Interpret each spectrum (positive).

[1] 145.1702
100.1122(100) C6H14N+
122.0195(19)
72.0811(9) C4H10N+
101.1156(9)
121.9665(6)
128.1436(4) C8H18N+
58.0656(3)
145.1703(3) precursor
55.0548(3)
84.9598(3)
115.1187(2)
99.0442(2)
Which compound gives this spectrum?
Ion C8H21N2+, likely [M+H]+ of C8H20N2; structure open. Class: Organonitrogen compounds. Estimated probability 0.96. Retention time: 0.1 min.

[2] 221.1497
72.0811(100) C4H10N+
221.1498(35) precursor
186.1130(24) C9H16NO3+
204.1235(16) C9H18NO4+
168.1022(16) C9H14NO2+
185.1290(12) C9H17N2O2+
70.0655(11) C4H8N+
203.1395(9) C9H19N2O3+
84.0810(8) C5H10N+
144.1023(6) C7H14NO2+
73.0844(4)
90.9768(4)
126.0918(3)
187.1165(3)
89.1074(3)
143.1183(2)
150.0915(2)
What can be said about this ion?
Ion C9H21N2O4+, likely [M+H]+ of C9H20N2O4; structure open. Estimated probability 0.99. Retention time: 0.2 min.
Structure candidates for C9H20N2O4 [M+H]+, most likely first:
  NCCCCNCC(=O)C(O)C(O)CO (in silico): 18%
  2-(4-aminobutylamino)oxane-3,4,5-triol, NCCCCNC1OCC(O)C(O)C1O: 7%
  other: 75%

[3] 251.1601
84.0810(100) C5H10N+
72.0811(70) C4H10N+
130.0867(49) C6H12NO2+
251.1606(38) precursor
216.1233(20) C10H18NO4+
198.1131(19) C10H16NO3+
215.1395(14) C10H19N2O3+
70.0655(14) C4H8N+
110.0715(13)
185.1289(10) C9H17N2O2+
233.1496(10) C10H21N2O4+
129.1025(6) C6H13N2O+
234.1341(6) C10H20NO5+
235.1188(5)
156.0770(5)
123.0556(4)
89.1075(3)
84.0445(3)
What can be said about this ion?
Ion C10H23N2O5+, likely [M+H]+ of C10H22N2O5; structure open. Class: Organooxygen compounds. Estimated probability 0.96. Retention time: 0.2 min.
Structure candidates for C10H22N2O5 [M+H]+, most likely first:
  NCCCCNCC(=O)C(O)C(O)C(O)CO (in silico): 5%
  NCCCCNCC1(O)OC(CO)C(O)C1O (in silico): 4%
  NCCCCNCC1(O)OCC(O)C(O)C1O (in silico): 3%
  other: 88%

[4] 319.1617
319.1620(100) precursor
204.0983(33) C7H14N3O4+
70.0655(32) C4H8N+
84.0810(23) C5H10N+
116.0709(21) C5H10NO2+
301.1509(19) C12H21N4O5+
122.9248(17)
129.1025(16) C6H13N2O+
256.1294(12) C11H18N3O4+
130.0866(10) C6H12NO2+
147.1132(9) C6H15N2O2+
90.9767(9)
302.1355(8) C12H20N3O6+
274.1400(8) C11H20N3O5+
204.1347(7) C8H18N3O3+
114.8933(7)
175.1193(6) C6H15N4O2+
235.0568(6)
Which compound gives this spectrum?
Ion C12H23N4O6+, likely [M+H]+ of C12H22N4O6; structure open. Estimated probability 0.96. Retention time: 0.2 min.
Structure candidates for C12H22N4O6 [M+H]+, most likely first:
  Imidazolone A, NC(CCCN=C1NC(=O)C(CC(O)C(O)CO)N1)C(=O)O: 42%
  CC1(O)NC(=NCCCC(N)C(=O)O)NC(C)(C(=O)O)C1O: 13%
  NC1=NC(CC(O)C(O)CO)C(=O)N1CCCC(N)C(=O)O: 6%
  N=C1NC(=O)C(CC(O)C(O)CO)N1CCCC(N)C(=O)O: 5%
  other: 34%

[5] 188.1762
72.0811(100) C4H10N+ from *CCCCN
100.0758(89) C5H10NO+ from *CCCNC(C)=O
171.1494(36) C9H19N2O+
188.1761(31) precursor
84.0809(28) C5H10N+
130.0866(23)
117.1024(16) C5H13N2O+ from *NCCCNC(C)=O
60.0812(12)
130.0502(6)
73.0844(4)
101.0791(4)
172.1526(4)
114.0915(2) C6H12NO+
Best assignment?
[M+H]+ of N1-Acetylspermidine (C9H21N3O); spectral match. CC(=O)NCCCNCCCCN. Retention time: 0.2 min.

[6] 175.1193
70.0654(100) C4H8N+
175.1193(78) precursor
60.0561(68)
116.0708(65) C5H10NO2+
130.0978(23) C5H12N3O+
112.0759(22)
158.0925(21) C6H12N3O2+
117.0548(18)
60.0812(15)
159.0765(13)
132.0213(11)
130.0867(10)
113.0711(9) C5H9N2O+
112.0870(8) C5H10N3+
158.0817(7)
140.0710(7)
72.0811(7) C4H10N+
84.0809(6)
Which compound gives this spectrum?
Tentative: Arginine (C6H14N4O2, [M+H]+), N=C(N)NCCCC(N)C(=O)O, or a close isomer. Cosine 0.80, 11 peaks. Retention time: 0.2 min.

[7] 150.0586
104.0529(100) C4H10NS+
56.0500(96) C3H6N+
133.0321(75) C5H9O2S+
102.0551(31) C4H8NO2+
61.0111(30) C2H5S+
128.0195(16)
150.0586(13) precursor
87.0264(10) C4H7S+
74.0603(8) C3H8NO+
100.0244(7)
105.0563(4)
74.0239(4) C2H4NO2+
134.0355(4)
57.0533(3)
105.0034(3)
85.0285(3) C4H5O2+
110.0089(2)
84.0445(2) C4H6NO+
Identity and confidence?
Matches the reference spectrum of Methionine. Formula C5H11NO2S, ion [M+H]+, structure CSCCC(N)C(=O)O. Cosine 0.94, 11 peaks. Retention time: 0.3 min.

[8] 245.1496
245.1498(100) precursor
70.0655(13) C4H8N+
138.0554(13)
72.0811(12) C4H10N+
84.0809(12) C5H10N+
100.0758(10) C5H10NO+
86.0966(9) C5H12N+
116.0708(8) C5H10NO2+
84.0446(7) C4H6NO+
126.0553(6) C6H8NO2+
132.0772(6)
60.0813(6) C3H10N+
227.1029(5)
226.1188(4)
186.0878(4)
140.0710(4) C7H10NO2+
168.0658(3) C8H10NO3+
129.1389(3) C7H17N2+
What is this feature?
Composition C11H21N2O4+; not identified further. Estimated probability 0.99. Retention time: 0.3 min.

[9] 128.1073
128.1073(100) precursor
84.0810(96) C5H10N+
86.0966(72) C5H12N+
69.0702(43) C5H9+
84.0446(33) C4H6NO+
100.0245(24)
82.0654(18) C5H8N+
83.0606(18)
105.0035(16)
72.0447(16) C3H6NO+
60.0449(15) C2H6NO+
70.0655(13) C4H8N+
86.0602(9) C4H8NO+
83.0493(8) C5H7O+
118.0352(7)
72.0811(7) C4H10N+
86.9928(7)
97.0078(7)
Identity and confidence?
Composition C7H14NO+; not identified further. Estimated probability 0.97. Retention time: 0.3 min.

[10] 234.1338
86.0966(100) C5H12N+
87.0999(11)
110.0715(10)
70.0655(8) C4H8N+
234.1340(5) precursor
120.0659(5) C4H10NO3+
84.0810(4) C5H10N+
72.0811(4) C4H10N+
69.0703(4) C5H9+
126.0554(4)
84.0446(3)
74.0604(3)
120.0811(3)
130.0504(2)
162.1027(2)
What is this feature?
Ion C10H20NO5+, likely [M+H]+ of C10H19NO5; structure open. Class: Carboxylic acids and derivatives. Estimated probability 0.97. Retention time: 0.3 min.

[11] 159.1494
86.0965(100) C5H12N+ from *CCCCCN
142.1230(54) C8H16NO+
159.1493(51) precursor
86.0602(10) C4H8NO+ from *CNC(=O)CC
101.0598(9)
60.0812(6) C3H10N+
87.0999(5)
143.1262(5)
103.1231(5) C5H15N2+ from *NCCCCCN
57.0340(4) C3H5O+
69.0702(3) C5H9+
74.0603(3) C3H8NO+
Annotation?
Level 2: C3:0 Cadaverine | C8H18N2O | [M+H]+ | CCC(=O)NCCCCCN. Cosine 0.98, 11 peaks. Retention time: 0.3 min.

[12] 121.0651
121.0651(100) precursor
93.0700(37) C7H9+
103.0544(26) C8H7+
91.0543(20) C7H7+
95.0492(12) C6H7O+
94.0733(3)
104.0577(2)
92.0576(2)
105.0449(1)
77.0388(1)
53.0391(1)
79.0182(1)
Annotation?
Composition C8H9O+; not identified further. Estimated probability 1.00. Retention time: 0.4 min.

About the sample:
Organism or sample type: Homo sapiens
Instrument: Q Exactive
Preparation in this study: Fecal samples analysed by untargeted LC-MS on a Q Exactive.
Clinical group: inflammatory bowel disease
Material: feces
Project: IBD Stool Samples Metabolomics
Keywords: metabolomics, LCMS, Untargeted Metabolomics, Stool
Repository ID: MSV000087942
